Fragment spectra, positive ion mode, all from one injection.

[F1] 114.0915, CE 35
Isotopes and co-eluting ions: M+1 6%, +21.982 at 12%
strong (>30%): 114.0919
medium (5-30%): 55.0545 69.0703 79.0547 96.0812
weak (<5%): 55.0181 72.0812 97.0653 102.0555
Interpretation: Ion formula C6H12NO+; adduct and structure open. tR 801 s.
Peaks:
  55.0181 C3H3O+ (loss of C3H9N)
  55.0545 C4H7+ (loss of C2H5NO)
  69.0703 C5H9+ (loss of CH3NO)
  72.0812 C4H10N+ (loss of C2H2O)
  79.0547 C6H7+ (loss of H2O + NH3)
  96.0812 C6H10N+ (loss of H2O)
  97.0653 C6H9O+ (loss of NH3)
  114.0919 C6H12NO+ (precursor)

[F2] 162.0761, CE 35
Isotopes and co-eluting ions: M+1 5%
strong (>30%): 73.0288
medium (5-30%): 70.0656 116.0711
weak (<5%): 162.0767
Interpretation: Ion formula C6H12NO4+; adduct and structure open. tR 799 s.
Peaks:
  70.0656 C4H8N+ (loss of C2H4O4)
  73.0288 C3H5O2+ (loss of C3H7NO2)
  116.0711 C5H10NO2+ (loss of CH2O2)
  162.0767 C6H12NO4+ (precursor)

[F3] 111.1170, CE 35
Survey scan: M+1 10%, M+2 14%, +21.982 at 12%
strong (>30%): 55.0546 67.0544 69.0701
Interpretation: Ion formula C8H15+; adduct and structure open. tR 796 s.
Peaks:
  55.0546 C4H7+ (loss of C4H8)
  67.0544 C5H7+ (loss of C3H8)
  69.0701 C5H9+ (loss of C3H6)

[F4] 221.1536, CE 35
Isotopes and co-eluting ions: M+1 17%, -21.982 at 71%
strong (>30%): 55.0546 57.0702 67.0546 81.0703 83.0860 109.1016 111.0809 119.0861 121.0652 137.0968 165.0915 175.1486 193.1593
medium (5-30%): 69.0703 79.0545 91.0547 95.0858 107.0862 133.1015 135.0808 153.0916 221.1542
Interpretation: Ion formula C14H21O2+; adduct and structure open. tR 795 s.
Peaks:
  55.0546 C4H7+
  57.0702 C4H9+
  67.0546 C5H7+
  69.0703 C5H9+
  79.0545 C6H7+
  81.0703 C6H9+
  83.0860 C6H11+
  91.0547 C7H7+
  95.0858 C7H11+
  107.0862 C8H11+
  109.1016 C8H13+
  111.0809 C7H11O+
  119.0861 C9H11+
  121.0652 C8H9O+
  133.1015 C10H13+ (loss of C4H8O2)
  135.0808 C9H11O+ (loss of C5H10O)
  137.0968 C9H13O+ (loss of C5H8O)
  153.0916 C9H13O2+ (loss of C5H8)
  165.0915 C10H13O2+ (loss of C4H8)
  175.1486 C13H19+ (loss of CH2O2)
  193.1593 C13H21O+ (loss of CO)
  221.1542 C14H21O2+ (precursor)

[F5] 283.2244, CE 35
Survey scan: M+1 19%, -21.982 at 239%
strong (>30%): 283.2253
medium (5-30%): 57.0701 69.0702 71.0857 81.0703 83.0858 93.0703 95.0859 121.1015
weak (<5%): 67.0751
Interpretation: Likely formula C15H32O3 ([M+Na]+, ion C15H32NaO3+). Likely class: Organooxygen compounds. Another ion of the same compound would help confirm this. tR 794 s.
Peaks:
  57.0701 C4H9+
  69.0702 C5H9+
  71.0857 C5H11+
  81.0703 C6H9+
  83.0858 C6H11+
  93.0703 C7H9+
  95.0859 C7H11+
  121.1015 C9H13+
  283.2253 C15H32NaO3+ (precursor)

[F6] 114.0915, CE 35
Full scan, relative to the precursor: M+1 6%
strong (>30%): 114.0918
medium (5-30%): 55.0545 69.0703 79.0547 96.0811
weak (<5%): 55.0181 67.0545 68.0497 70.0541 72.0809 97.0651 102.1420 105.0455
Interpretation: Ion formula C6H12NO+; adduct and structure open. tR 795 s.
Peaks:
  55.0181 C3H3O+ (loss of C3H9N)
  55.0545 C4H7+ (loss of C2H5NO)
  67.0545 C5H7+ (loss of CH5NO)
  68.0497 C4H6N+ (loss of C2H6O)
  69.0703 C5H9+ (loss of CH3NO)
  72.0809 C4H10N+ (loss of C2H2O)
  79.0547 C6H7+ (loss of H2O + NH3)
  96.0811 C6H10N+ (loss of H2O)
  97.0651 C6H9O+ (loss of NH3)
  114.0918 C6H12NO+ (precursor)

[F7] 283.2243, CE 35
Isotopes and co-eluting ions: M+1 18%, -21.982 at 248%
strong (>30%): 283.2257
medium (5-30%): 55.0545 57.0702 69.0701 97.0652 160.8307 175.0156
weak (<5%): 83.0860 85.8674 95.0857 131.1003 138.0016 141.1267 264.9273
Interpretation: Likely formula C15H32O3 ([M+Na]+, ion C15H32NaO3+). Likely class: Organooxygen compounds. Another ion of the same compound would help confirm this. tR 800 s.
Peaks:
  55.0545 C4H7+
  57.0702 C4H9+
  69.0701 C5H9+
  83.0860 C6H11+
  95.0857 C7H11+
  97.0652 C6H9O+
  283.2257 C15H32NaO3+ (precursor)

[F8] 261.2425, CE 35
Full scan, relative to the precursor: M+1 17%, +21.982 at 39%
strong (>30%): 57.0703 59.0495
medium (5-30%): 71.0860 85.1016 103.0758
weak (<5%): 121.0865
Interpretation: Likely formula C15H32O3 ([M+H]+, ion C15H33O3+). Likely class: Organooxygen compounds. tR 801 s.
Peaks:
  57.0703 C4H9+
  59.0495 C3H7O+
  71.0860 C5H11+
  85.1016 C6H13+
  103.0758 C5H11O2+
Structure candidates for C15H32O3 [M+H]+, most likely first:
  1-[2-(2-methoxyethoxy)ethoxy]decane, CCCCCCCCCCOCCOCCOC 0.45
  other 0.55

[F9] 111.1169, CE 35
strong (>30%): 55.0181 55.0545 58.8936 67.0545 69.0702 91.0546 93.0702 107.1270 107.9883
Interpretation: Ion formula C8H15+; adduct and structure open. tR 802 s.
Peaks:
  55.0545 C4H7+ (loss of C4H8)
  67.0545 C5H7+ (loss of C3H8)
  69.0702 C5H9+ (loss of C3H6)

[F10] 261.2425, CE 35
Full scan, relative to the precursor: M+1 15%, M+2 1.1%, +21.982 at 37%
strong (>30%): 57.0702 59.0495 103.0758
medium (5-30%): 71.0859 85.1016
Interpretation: Likely formula C15H32O3 ([M+H]+, ion C15H33O3+). Likely class: Organooxygen compounds. tR 796 s.
Peaks:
  57.0702 C4H9+
  59.0495 C3H7O+
  71.0859 C5H11+
  85.1016 C6H13+
  103.0758 C5H11O2+
Structure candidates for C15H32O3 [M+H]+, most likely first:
  1-[2-(2-methoxyethoxy)ethoxy]decane, CCCCCCCCCCOCCOCCOC 0.45
  other 0.55

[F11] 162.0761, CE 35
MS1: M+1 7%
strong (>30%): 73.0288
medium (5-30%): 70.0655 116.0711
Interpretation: Ion formula C6H12NO4+; adduct and structure open. tR 794 s.
Peaks:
  70.0655 C4H8N+ (loss of C2H4O4)
  73.0288 C3H5O2+ (loss of C3H7NO2)
  116.0711 C5H10NO2+ (loss of CH2O2)

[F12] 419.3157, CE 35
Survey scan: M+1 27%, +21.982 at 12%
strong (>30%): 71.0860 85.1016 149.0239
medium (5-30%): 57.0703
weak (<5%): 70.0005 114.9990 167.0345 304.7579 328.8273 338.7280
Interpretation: Formula C26H42O4 ([M+H]+), rings plus double bonds: 6. No structure assigned. tR 803 s.
Peaks:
  57.0703 C4H9+
  71.0860 C5H11+
  85.1016 C6H13+
  149.0239 C8H5O3+
  167.0345 C8H7O4+

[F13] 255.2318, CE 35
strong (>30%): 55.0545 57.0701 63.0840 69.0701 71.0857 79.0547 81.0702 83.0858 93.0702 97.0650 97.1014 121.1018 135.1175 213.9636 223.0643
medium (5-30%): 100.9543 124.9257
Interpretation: Ion formula C16H31O2+; adduct and structure open. tR 798 s.
Peaks:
  55.0545 C4H7+
  57.0701 C4H9+
  69.0701 C5H9+
  71.0857 C5H11+
  79.0547 C6H7+
  81.0702 C6H9+
  83.0858 C6H11+
  93.0702 C7H9+
  97.0650 C6H9O+
  97.1014 C7H13+
  121.1018 C9H13+
  135.1175 C10H15+

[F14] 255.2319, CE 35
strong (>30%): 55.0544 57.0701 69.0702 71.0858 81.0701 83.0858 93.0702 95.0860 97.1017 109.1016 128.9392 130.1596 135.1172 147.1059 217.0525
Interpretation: Ion formula C16H31O2+; adduct and structure open. tR 804 s.
Peaks:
  55.0544 C4H7+
  57.0701 C4H9+
  69.0702 C5H9+
  71.0858 C5H11+
  81.0701 C6H9+
  83.0858 C6H11+
  93.0702 C7H9+
  95.0860 C7H11+
  97.1017 C7H13+
  109.1016 C8H13+
  135.1172 C10H15+

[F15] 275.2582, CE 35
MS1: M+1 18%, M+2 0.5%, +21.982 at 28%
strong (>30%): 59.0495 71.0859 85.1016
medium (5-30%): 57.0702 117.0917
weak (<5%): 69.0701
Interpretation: Likely formula C16H34O3 ([M+H]+, ion C16H35O3+). tR 795 s.
Peaks:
  57.0702 C4H9+
  59.0495 C3H7O+
  69.0701 C5H9+
  71.0859 C5H11+
  85.1016 C6H13+
  117.0917 C6H13O2+
Structure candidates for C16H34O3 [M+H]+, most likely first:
  1-(1-decoxypropan-2-yloxy)propan-2-ol, CCCCCCCCCCOCC(C)OCC(C)O 0.11
  CC(C)CCCC(C)CCOCC(C)OCC(C)O (in silico) 0.08
  other 0.81

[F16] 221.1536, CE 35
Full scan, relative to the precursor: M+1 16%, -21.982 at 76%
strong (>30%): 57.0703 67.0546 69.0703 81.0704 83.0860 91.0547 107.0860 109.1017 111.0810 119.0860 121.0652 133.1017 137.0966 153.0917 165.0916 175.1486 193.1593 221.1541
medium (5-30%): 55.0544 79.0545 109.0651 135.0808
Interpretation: Ion formula C14H21O2+; adduct and structure open. tR 801 s.
Peaks:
  55.0544 C4H7+
  57.0703 C4H9+
  67.0546 C5H7+
  69.0703 C5H9+
  79.0545 C6H7+
  81.0704 C6H9+
  83.0860 C6H11+
  91.0547 C7H7+
  107.0860 C8H11+
  109.0651 C7H9O+
  109.1017 C8H13+
  111.0810 C7H11O+
  119.0860 C9H11+
  121.0652 C8H9O+
  133.1017 C10H13+ (loss of C4H8O2)
  135.0808 C9H11O+ (loss of C5H10O)
  137.0966 C9H13O+ (loss of C5H8O)
  153.0917 C9H13O2+ (loss of C5H8)
  165.0916 C10H13O2+ (loss of C4H8)
  175.1486 C13H19+ (loss of CH2O2)
  193.1593 C13H21O+ (loss of CO)
  221.1541 C14H21O2+ (precursor)

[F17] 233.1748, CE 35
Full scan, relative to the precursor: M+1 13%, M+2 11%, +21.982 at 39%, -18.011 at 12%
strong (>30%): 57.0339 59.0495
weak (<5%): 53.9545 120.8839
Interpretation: Ion formula C12H25O4+; adduct and structure open. tR 798 s.
Peaks:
  57.0339 C3H5O+
  59.0495 C3H7O+
Structure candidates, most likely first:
  Tetrapropylene glycol, CC(O)COC(C)COC(C)COC(C)CO as [M+H-H2O]+ 0.05
  3-[3-(3-prop-2-enoxypropoxy)propoxy]propan-1-ol, C=CCOCCCOCCCOCCCO as [M+H]+ 0.04
  CC=COC(C)COCC(C)OCC(C)O as [M+H]+ (in silico) 0.03
  other 0.88

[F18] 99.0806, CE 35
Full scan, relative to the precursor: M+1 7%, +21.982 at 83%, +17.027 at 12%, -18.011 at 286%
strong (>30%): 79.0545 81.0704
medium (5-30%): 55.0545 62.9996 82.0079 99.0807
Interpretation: Likely formula C6H10O ([M+H]+, ion C6H11O+). tR 803 s.
Peaks:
  55.0545 C4H7+ (loss of C2H4O)
  81.0704 C6H9+ (loss of H2O)
  99.0807 C6H11O+ (precursor)
Structure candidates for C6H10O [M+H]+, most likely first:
  Cyclohexanone, O=C1CCCCC1 0.12
  3-methylcyclopentanone, CC1CCC(=O)C1 0.08
  4-hexen-3-one, CC=CC(=O)CC 0.07
  other 0.73

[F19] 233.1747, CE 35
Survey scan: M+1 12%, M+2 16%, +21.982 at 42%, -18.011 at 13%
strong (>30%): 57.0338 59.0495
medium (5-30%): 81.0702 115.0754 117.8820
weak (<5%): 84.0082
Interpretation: Ion formula C12H25O4+; adduct and structure open. tR 803 s.
Peaks:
  57.0338 C3H5O+
  59.0495 C3H7O+
  81.0702 C6H9+
  115.0754 C6H11O2+
Structure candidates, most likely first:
  C=CCOCC(C)OCC(C)OCC(C)O as [M+H]+ 0.05
  Tetrapropylene glycol, CC(O)COC(C)COC(C)COC(C)CO as [M+H-H2O]+ 0.05
  other 0.90

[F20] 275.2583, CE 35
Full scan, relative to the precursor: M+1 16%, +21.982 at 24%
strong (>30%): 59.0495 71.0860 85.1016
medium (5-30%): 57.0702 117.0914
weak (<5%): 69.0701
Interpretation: Likely formula C16H34O3 ([M+H]+, ion C16H35O3+). tR 801 s.
Peaks:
  57.0702 C4H9+
  59.0495 C3H7O+
  69.0701 C5H9+
  71.0860 C5H11+
  85.1016 C6H13+
  117.0914 C6H13O2+
Structure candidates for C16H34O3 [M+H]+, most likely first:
  1-(1-decoxypropan-2-yloxy)propan-2-ol, CCCCCCCCCCOCC(C)OCC(C)O 0.11
  CC(C)CCCC(C)CCOCC(C)OCC(C)O (in silico) 0.08
  other 0.81

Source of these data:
Source: Vibrio cholerae
Mass spectrometer: Thermo Fusion Orbitrap
Study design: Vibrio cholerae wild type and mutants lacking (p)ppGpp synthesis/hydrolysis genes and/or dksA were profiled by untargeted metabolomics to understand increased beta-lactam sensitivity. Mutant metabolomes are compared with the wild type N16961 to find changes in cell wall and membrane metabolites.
Method: rp pos
Material: bacterial cells
Strain: N16961 background
This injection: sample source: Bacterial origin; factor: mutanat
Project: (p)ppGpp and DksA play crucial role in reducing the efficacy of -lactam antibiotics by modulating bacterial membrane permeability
